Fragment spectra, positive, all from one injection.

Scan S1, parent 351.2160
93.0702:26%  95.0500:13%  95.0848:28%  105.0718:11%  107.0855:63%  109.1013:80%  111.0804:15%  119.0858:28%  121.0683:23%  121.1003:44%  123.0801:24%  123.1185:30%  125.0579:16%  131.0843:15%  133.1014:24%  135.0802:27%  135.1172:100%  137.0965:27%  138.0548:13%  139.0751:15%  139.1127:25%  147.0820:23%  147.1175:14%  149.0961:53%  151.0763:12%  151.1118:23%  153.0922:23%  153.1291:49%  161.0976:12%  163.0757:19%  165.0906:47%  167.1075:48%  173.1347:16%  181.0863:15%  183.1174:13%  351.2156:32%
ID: C20H31O5+; most likely C20H30O5 as [M+H]+. No structure assigned. Retention 5.3 min.
Assigned peaks: 93.0702: C7H9+ | 95.0500: C6H7O+ | 95.0848: C7H11+ | 107.0855: C8H11+ | 109.1013: C8H13+ | 111.0804: C7H11O+ | 119.0858: C9H11+ | 123.0801: C8H11O+ | 135.0802: C9H11O+ | 137.0965: C9H13O+ | 139.0751: C8H11O2+ | 139.1127: C9H15O+ | 147.1175: C11H15+ | 149.0961: C10H13O+ | 151.0763: C9H11O2+ | 153.0922: C9H13O2+ loss of C11H18O3 | 163.0757: C10H11O2+ loss of C10H20O3 | 165.0906: C10H13O2+ loss of C10H18O3 | 167.1075: C10H15O2+ loss of C10H16O3 | 181.0863: C10H13O3+ loss of C10H18O2 | 183.1174: C14H15+ loss of C6H16O5 | 351.2156: C20H31O5+ (precursor)

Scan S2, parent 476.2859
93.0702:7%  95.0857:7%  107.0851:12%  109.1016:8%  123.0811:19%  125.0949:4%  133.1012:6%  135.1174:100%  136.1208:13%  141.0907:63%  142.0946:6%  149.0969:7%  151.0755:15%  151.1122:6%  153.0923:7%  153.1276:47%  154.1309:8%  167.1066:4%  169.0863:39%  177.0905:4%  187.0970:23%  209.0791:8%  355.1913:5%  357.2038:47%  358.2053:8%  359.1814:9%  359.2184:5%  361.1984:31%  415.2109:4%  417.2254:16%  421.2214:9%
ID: C23H42NO9+; most likely C23H38O9 as [M+NH4]+. No structure assigned. Retention 5.5 min.
Assigned peaks: 93.0702: C7H9+ | 95.0857: C7H11+ | 107.0851: C8H11+ | 109.1016: C8H13+ | 123.0811: C8H11O+ | 141.0907: C8H13O2+ | 149.0969: C10H13O+ | 151.0755: C9H11O2+ | 153.0923: C9H13O2+ | 167.1066: C10H15O2+ | 169.0863: C9H13O3+ | 187.0970: C9H15O4+

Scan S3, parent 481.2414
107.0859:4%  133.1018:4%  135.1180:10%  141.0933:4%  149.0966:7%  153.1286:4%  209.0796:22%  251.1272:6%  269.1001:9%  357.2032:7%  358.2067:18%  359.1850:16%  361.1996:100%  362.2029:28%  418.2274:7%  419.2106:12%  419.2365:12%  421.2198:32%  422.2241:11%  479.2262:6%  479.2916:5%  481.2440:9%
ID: C23H38NaO9+; most likely C23H38O9 as [M+Na]+. No structure assigned. Retention 5.5 min.
Assigned peaks: 107.0859: C8H11+ | 149.0966: C10H13O+ | 209.0796: C9H14NaO4+ | 251.1272: C12H20NaO4+ | 269.1001: C11H18NaO6+ | 357.2032: C20H30NaO4+ loss of C3H8O5 | 361.1996: C19H30NaO5+ loss of C4H8O4 | 421.2198: C21H34NaO7+ loss of C2H4O2 | 481.2440: C23H38NaO9+ (precursor)

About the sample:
Source given for the study: food metagenome
Mass spectrometer: maXis
Method: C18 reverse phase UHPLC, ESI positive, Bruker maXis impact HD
Food category: food_source_plant
Material: Cardamom_dried
Extract: ethanol-water (19:1)
Setting: solid material, frozen
Title: GFOP - Food - Beverage - Data set 1
Tags: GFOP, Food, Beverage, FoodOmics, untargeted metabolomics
